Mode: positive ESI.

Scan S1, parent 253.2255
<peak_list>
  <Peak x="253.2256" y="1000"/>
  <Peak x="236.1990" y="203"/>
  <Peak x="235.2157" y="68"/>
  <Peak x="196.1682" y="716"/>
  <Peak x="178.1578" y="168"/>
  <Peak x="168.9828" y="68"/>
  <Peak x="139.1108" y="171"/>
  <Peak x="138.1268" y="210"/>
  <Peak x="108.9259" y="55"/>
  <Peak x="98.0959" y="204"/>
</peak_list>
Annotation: Composition C15H29N2O+; not identified further. Retention time: 715 s.
Annotated peaks: 253.2256 = C15H29N2O+ (precursor); 236.1990 = C15H26NO+ (loss of NH3); 235.2157 = C15H27N2+ (loss of H2O); 196.1682 = C12H22NO+ (loss of C3H7N); 178.1578 = C12H20N+ (loss of C3H9NO); 139.1108 = C9H15O+; 138.1268 = C9H16N+; 98.0959 = C6H12N+

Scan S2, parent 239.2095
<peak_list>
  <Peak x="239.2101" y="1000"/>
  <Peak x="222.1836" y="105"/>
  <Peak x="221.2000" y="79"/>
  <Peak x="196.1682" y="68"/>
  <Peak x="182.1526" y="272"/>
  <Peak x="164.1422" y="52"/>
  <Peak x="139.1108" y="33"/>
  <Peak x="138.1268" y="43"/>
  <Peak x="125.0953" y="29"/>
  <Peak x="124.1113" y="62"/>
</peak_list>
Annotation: Ion C14H27N2O+, likely [M+H]+ of C14H26N2O; structure open. Retention time: 748 s.
Annotated peaks: 239.2101 = C14H27N2O+ (precursor); 222.1836 = C14H24NO+ (loss of NH3); 221.2000 = C14H25N2+ (loss of H2O); 196.1682 = C12H22NO+ (loss of C2H5N); 182.1526 = C11H20NO+ (loss of C3H7N); 164.1422 = C11H18N+ (loss of C3H9NO); 139.1108 = C9H15O+; 138.1268 = C9H16N+; 125.0953 = C8H13O+; 124.1113 = C8H14N+

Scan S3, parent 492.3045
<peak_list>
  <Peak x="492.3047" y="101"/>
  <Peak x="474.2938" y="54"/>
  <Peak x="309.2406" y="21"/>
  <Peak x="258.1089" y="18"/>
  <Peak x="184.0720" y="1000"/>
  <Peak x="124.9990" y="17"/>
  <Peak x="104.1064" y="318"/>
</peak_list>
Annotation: [M+H]+ of LPC 16:2, C24H46NO7P (rule-based lipid annotation). Retention time: 731 s.
Annotated peaks: 492.3047 = C24H47NO7P+ (precursor); 474.2938 = C24H45NO6P+ (loss of H2O); 184.0720 = C5H15NO4P+; 104.1064 = C5H14NO+

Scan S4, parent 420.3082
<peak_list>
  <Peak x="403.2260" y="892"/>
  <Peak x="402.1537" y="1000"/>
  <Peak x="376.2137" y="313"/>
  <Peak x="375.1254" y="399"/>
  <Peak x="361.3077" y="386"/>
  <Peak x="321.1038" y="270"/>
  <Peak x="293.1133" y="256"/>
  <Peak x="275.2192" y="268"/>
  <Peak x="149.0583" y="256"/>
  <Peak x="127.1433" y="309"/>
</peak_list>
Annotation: Not annotated. Retention time: 676 s.

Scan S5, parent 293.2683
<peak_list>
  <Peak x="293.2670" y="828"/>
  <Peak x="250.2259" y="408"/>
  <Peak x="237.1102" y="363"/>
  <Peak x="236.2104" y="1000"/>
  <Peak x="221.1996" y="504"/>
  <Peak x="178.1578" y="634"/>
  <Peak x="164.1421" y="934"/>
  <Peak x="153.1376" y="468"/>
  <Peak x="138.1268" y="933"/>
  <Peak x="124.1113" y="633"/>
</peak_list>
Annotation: Ion C17H33N4+, likely [M+H]+ of C17H32N4; structure open. Retention time: 716 s.
Annotated peaks: 293.2670 = C17H33N4+ (precursor); 250.2259 = C15H28N3+ (loss of C2H5N); 236.2104 = C14H26N3+ (loss of C3H7N); 221.1996 = C14H25N2+ (loss of C3H8N2); 178.1578 = C12H20N+; 164.1421 = C11H18N+; 153.1376 = C9H17N2+; 138.1268 = C9H16N+; 124.1113 = C8H14N+

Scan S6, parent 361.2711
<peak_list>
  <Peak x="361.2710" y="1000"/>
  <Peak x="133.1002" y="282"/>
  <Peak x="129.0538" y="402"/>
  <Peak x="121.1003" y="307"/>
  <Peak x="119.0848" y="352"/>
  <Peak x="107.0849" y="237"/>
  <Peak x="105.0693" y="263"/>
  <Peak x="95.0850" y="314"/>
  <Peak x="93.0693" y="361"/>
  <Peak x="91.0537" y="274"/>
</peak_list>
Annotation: Precursor ion composition C23H37O3+; no structure assigned. Retention time: 690 s.
Annotated peaks: 361.2710 = C23H37O3+ (precursor); 133.1002 = C10H13+; 129.0538 = C6H9O3+; 121.1003 = C9H13+; 119.0848 = C9H11+; 107.0849 = C8H11+; 105.0693 = C8H9+; 95.0850 = C7H11+; 93.0693 = C7H9+; 91.0537 = C7H7+

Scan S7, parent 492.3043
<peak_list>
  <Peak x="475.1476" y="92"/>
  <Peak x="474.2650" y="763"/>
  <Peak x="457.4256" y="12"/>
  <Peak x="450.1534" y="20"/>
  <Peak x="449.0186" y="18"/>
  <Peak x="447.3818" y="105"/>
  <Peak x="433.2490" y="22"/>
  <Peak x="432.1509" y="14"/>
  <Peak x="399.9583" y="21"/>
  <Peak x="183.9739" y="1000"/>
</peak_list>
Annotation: Unknown. Retention time: 668 s.

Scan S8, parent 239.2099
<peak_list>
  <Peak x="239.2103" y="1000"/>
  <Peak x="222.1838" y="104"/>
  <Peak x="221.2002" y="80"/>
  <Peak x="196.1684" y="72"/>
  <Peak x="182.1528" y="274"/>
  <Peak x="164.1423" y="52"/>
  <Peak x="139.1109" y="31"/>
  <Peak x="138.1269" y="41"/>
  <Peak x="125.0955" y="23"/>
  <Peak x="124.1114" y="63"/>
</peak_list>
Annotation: Ion C14H27N2O+, likely [M+H]+ of C14H26N2O; structure open. Retention time: 677 s.
Annotated peaks: 239.2103 = C14H27N2O+ (precursor); 222.1838 = C14H24NO+ (loss of NH3); 221.2002 = C14H25N2+ (loss of H2O); 196.1684 = C12H22NO+ (loss of C2H5N); 182.1528 = C11H20NO+ (loss of C3H7N); 164.1423 = C11H18N+ (loss of C3H9NO); 139.1109 = C9H15O+; 138.1269 = C9H16N+; 125.0955 = C8H13O+; 124.1114 = C8H14N+

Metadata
Organism or sample type: Mus musculus
Method: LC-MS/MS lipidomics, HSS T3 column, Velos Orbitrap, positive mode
Strain: C57BL/6J
Material: lung
Study: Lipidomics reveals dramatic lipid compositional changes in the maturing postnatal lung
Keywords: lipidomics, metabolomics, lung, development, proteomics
